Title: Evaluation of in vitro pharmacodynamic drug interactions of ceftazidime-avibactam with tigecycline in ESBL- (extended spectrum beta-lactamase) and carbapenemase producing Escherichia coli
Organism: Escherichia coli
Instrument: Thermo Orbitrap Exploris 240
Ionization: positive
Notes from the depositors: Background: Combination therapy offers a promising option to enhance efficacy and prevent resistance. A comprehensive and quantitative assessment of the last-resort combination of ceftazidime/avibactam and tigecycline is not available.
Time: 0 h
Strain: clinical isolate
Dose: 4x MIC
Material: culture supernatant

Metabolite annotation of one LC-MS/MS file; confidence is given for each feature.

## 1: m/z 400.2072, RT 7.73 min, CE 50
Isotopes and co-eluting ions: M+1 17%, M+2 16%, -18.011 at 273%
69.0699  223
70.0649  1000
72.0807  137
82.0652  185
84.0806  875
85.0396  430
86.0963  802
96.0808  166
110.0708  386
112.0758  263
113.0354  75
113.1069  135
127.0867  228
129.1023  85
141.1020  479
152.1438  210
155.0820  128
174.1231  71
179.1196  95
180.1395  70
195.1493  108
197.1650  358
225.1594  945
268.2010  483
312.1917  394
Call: Composition C18H30N3O7+; not identified further. Another ion of the same compound would help confirm this.
Peak assignments: 312.1917 = C15H26N3O4+; 268.2010 = C14H26N3O2+; 225.1594 = C12H21N2O2+; 197.1650 = C11H21N2O+; 195.1493 = C11H19N2O+; 174.1231 = C7H16N3O2+; 155.0820 = C7H11N2O2+; 152.1438 = C10H18N+; 141.1020 = C7H13N2O+; 129.1023 = C6H13N2O+; 127.0867 = C6H11N2O+; 113.1069 = C6H13N2+; 112.0758 = C6H10NO+; 110.0708 = C5H8N3+; 96.0808 = C6H10N+; 86.0963 = C5H12N+; 85.0396 = C3H5N2O+; 84.0806 = C5H10N+; 82.0652 = C5H8N+; 72.0807 = C4H10N+; 70.0649 = C4H8N+; 69.0699 = C5H9+

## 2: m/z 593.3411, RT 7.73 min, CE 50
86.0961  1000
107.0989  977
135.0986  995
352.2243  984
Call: Likely formula C27H50N6O6 ([M+K]+, ion C27H50KN6O6+). Another ion of the same compound would help confirm this.
Peak assignments: 352.2243 = C18H35KNO3+; 86.0961 = C5H12N+

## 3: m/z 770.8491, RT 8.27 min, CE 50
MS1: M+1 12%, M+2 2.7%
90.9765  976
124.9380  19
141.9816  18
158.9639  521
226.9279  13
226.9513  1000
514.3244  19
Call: Unassigned.

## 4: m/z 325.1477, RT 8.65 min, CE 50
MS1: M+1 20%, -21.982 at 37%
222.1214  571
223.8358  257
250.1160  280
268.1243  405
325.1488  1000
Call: Likely formula C12H22N4O5 ([M+Na]+, ion C12H22N4NaO5+).
Peak assignments: 325.1488 = precursor; 250.1160 = C10H17N3NaO3+; 222.1214 = C9H17N3NaO2+

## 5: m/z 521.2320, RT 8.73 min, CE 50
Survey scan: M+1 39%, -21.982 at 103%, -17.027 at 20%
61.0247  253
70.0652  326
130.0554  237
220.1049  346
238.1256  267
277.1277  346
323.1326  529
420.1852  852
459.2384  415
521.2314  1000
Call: Likely formula C21H34N6O8 ([M+Na]+, ion C21H34N6NaO8+). Class: Polypeptides. Another ion of the same compound would help confirm this.
Peak assignments: 521.2314 = precursor; 420.1852 = C17H27N5NaO6+; 323.1326 = C12H20N4NaO5+; 220.1049 = C9H15N3NaO2+; 70.0652 = C4H8N+

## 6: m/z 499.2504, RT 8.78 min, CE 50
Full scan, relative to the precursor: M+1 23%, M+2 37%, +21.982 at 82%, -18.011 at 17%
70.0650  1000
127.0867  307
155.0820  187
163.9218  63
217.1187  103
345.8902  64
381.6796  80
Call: Likely formula C21H34N6O8 ([M+H]+, ion C21H35N6O8+). Class: Polypeptides.
Peak assignments: 155.0820 = C7H11N2O2+; 127.0867 = C6H11N2O+; 70.0650 = C4H8N+

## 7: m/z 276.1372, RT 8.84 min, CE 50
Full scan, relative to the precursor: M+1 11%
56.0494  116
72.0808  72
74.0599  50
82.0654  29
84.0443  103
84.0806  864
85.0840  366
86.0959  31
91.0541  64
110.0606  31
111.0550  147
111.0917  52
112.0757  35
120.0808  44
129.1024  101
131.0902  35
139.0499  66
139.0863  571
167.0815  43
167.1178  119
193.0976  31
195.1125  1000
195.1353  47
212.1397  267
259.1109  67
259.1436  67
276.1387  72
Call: Ion C11H22N3O3S+; neutral C11H21N3O3S, RDBE 3; structure open.
Peak assignments: 276.1387 = precursor; 259.1109 = C11H19N2O3S+; 212.1397 = C10H18N3O2+; 195.1125 = C10H15N2O2+; 167.1178 = C9H15N2O+; 167.0815 = C8H11N2O2+; 139.0863 = C7H11N2O+; 139.0499 = C6H7N2O2+; 129.1024 = C6H13N2O+; 120.0808 = C8H10N+; 111.0917 = C6H11N2+; 111.0550 = C5H7N2O+; 91.0541 = C7H7+; 84.0806 = C5H10N+; 84.0443 = C4H6NO+; 74.0599 = C3H8NO+; 72.0808 = C4H10N+; 56.0494 = C3H6N+

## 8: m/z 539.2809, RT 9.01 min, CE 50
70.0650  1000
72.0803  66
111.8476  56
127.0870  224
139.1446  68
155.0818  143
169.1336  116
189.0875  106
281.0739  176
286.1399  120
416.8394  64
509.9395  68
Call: Likely formula C24H38N6O8 ([M+H]+, ion C24H39N6O8+).
Peak assignments: 286.1399 = C12H20N3O5+; 169.1336 = C9H17N2O+; 155.0818 = C7H11N2O2+; 127.0870 = C6H11N2O+; 72.0803 = C4H10N+; 70.0650 = C4H8N+

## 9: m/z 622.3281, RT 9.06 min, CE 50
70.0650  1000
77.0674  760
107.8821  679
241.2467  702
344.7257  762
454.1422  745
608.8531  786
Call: Unassigned.

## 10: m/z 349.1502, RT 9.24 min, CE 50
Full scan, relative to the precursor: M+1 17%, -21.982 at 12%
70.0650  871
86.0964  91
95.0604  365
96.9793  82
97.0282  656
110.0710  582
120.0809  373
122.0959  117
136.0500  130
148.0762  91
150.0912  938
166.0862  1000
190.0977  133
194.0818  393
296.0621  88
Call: Best ion formula, uncertain: C16H21N4O5+. Class: Carboxylic acids and derivatives.
Peak assignments: 194.0818 = C10H12NO3+; 190.0977 = C10H12N3O+; 166.0862 = C9H12NO2+; 150.0912 = C9H12NO+; 148.0762 = C9H10NO+; 136.0500 = C6H6N3O+; 122.0959 = C8H12N+; 120.0809 = C8H10N+; 110.0710 = C5H8N3+; 97.0282 = C5H5O2+; 95.0604 = C5H7N2+; 86.0964 = C5H12N+; 70.0650 = C4H8N+

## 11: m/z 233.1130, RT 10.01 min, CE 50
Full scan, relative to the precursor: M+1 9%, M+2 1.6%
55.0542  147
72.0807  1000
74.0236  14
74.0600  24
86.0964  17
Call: Likely formula C9H16N2O5 ([M+H]+, ion C9H17N2O5+). Class: Carboxylic acids and derivatives.
Chance of each structure for C9H16N2O5 [M+H]+: H-val-asp-oh, CC(C)C(N)C(=O)NC(CC(=O)O)C(=O)O 0.46; something else 0.54
Peak assignments: 72.0807 = C4H10N+; 55.0542 = C4H7+

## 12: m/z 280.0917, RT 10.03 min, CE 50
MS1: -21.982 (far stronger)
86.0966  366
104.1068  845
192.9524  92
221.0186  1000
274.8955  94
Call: [M+Na]+ of C8H20NO6P: Glycero-3-phosphocholine, C[N+](C)(C)CCOP(=O)([O-])OCC(O)CO. Class: Glycerophospholipids.
Chance of each structure for C8H20NO6P [M+Na]+: Glycero-3-phosphocholine, C[N+](C)(C)CCOP(=O)([O-])OCC(O)CO 0.98; something else 0.02
Peak assignments: 221.0186 = C5H11NaO6P+ from *CCOP(=O)([O-])OCC(O)CO; 104.1068 = C5H14NO+ choline; 86.0966 = C5H12N+

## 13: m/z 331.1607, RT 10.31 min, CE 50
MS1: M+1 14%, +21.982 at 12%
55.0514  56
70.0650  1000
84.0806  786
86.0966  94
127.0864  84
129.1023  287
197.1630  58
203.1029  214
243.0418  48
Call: Likely formula C13H22N4O6 ([M+H]+, ion C13H23N4O6+).
Peak assignments: 203.1029 = C8H15N2O4+; 129.1023 = C6H13N2O+; 127.0864 = C6H11N2O+; 86.0966 = C5H12N+; 84.0806 = C5H10N+; 70.0650 = C4H8N+

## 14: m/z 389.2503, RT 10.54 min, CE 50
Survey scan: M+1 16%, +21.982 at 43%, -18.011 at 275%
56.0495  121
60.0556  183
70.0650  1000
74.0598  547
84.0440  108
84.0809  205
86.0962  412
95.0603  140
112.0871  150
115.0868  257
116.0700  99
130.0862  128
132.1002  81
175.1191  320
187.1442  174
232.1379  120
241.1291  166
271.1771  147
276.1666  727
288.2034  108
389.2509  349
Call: Likely formula C16H32N6O5 ([M+H]+, ion C16H33N6O5+).
Peak assignments: 389.2509 = precursor; 288.2034 = C12H26N5O3+; 276.1666 = C10H22N5O4+; 241.1291 = C10H17N4O3+; 187.1442 = C9H19N2O2+; 175.1191 = C6H15N4O2+; 130.0862 = C6H12NO2+; 116.0700 = C5H10NO2+; 115.0868 = C5H11N2O+; 112.0871 = C5H10N3+; 95.0603 = C5H7N2+; 86.0962 = C5H12N+; 84.0809 = C5H10N+; 84.0440 = C4H6NO+; 74.0598 = C3H8NO+; 70.0650 = C4H8N+; 56.0495 = C3H6N+

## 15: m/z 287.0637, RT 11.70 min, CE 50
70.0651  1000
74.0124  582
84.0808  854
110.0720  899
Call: Likely formula C9H16N2O6 ([M+K]+, ion C9H16KN2O6+). Another ion of the same compound would help confirm this.
Peak assignments: 84.0808 = C5H10N+; 70.0651 = C4H8N+

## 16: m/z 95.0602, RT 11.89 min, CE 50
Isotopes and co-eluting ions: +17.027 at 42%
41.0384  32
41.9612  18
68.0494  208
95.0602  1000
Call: Composition C5H7N2+; not identified further. Possibly formed in the source.
Peak assignments: 95.0602 = precursor; 68.0494 = C4H6N+; 41.0384 = C3H5+

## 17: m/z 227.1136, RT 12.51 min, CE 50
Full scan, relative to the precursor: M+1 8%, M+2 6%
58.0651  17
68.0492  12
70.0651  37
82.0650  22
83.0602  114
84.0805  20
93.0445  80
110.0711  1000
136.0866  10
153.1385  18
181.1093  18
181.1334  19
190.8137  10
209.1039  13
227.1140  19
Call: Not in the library, but it fragments like Histidinyl-Isoleucine (CCC(C)C(NC(=O)C(N)Cc1c[nH]cn1)C(=O)O) offset by -42.0470 = -C3H6. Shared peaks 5, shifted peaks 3. Likely C9H14N4O3, observed as [M+H]+. Treat the relationship as a lead only.
Peak assignments: 227.1140 = precursor; 209.1039 = C9H13N4O2+; 136.0866 = C7H10N3+; 110.0711 = C5H8N3+; 93.0445 = C5H5N2+; 84.0805 = C5H10N+; 83.0602 = C4H7N2+; 70.0651 = C4H8N+

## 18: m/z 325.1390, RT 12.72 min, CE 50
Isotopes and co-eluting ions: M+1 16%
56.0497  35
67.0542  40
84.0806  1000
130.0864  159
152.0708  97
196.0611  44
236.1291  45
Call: Formula C15H20N2O6 ([M+H]+), rings plus double bonds: 7. No structure assigned.
Peak assignments: 196.0611 = C9H10NO4+; 152.0708 = C8H10NO2+; 130.0864 = C6H12NO2+; 84.0806 = C5H10N+

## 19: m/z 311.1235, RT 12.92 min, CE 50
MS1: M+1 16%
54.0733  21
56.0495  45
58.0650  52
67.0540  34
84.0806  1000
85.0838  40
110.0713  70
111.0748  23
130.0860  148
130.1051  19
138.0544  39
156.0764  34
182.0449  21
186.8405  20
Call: Ion C14H19N2O6+; neutral C14H18N2O6, RDBE 7; structure open.
Peak assignments: 130.0860 = C6H12NO2+; 84.0806 = C5H10N+; 58.0650 = C3H8N+; 56.0495 = C3H6N+

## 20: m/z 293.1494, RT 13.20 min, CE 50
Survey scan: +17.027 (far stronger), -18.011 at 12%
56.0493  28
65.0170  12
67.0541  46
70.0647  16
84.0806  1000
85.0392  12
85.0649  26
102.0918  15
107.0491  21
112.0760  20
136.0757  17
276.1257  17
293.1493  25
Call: Best ion formula, uncertain: C15H21N2O4+.
Peak assignments: 293.1493 = precursor; 84.0806 = C5H10N+; 67.0541 = C5H7+

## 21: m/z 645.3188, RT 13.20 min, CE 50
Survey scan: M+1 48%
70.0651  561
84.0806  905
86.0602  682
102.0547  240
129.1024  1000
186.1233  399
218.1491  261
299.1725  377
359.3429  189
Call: Formula only (level 4): ion C23H51F2N4O12S+; adduct uncertain.
Peak assignments: 359.3429 = C21H44FN2O+; 299.1725 = C10H24FN4O5+; 218.1491 = C9H20N3O3+; 186.1233 = C8H16N3O2+; 129.1024 = C6H13N2O+; 102.0547 = C4H8NO2+; 86.0602 = C4H8NO+; 84.0806 = C5H10N+; 70.0651 = C4H8N+

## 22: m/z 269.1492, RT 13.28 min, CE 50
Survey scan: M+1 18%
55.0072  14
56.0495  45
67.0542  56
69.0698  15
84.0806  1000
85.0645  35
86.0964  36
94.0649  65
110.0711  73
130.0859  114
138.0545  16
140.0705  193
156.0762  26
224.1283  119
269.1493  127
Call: Best ion formula, uncertain: C13H21N2O4+.
Peak assignments: 269.1493 = precursor; 224.1283 = C12H18NO3+; 140.0705 = C7H10NO2+; 130.0859 = C6H12NO2+; 94.0649 = C6H8N+; 84.0806 = C5H10N+; 67.0542 = C5H7+; 56.0495 = C3H6N+
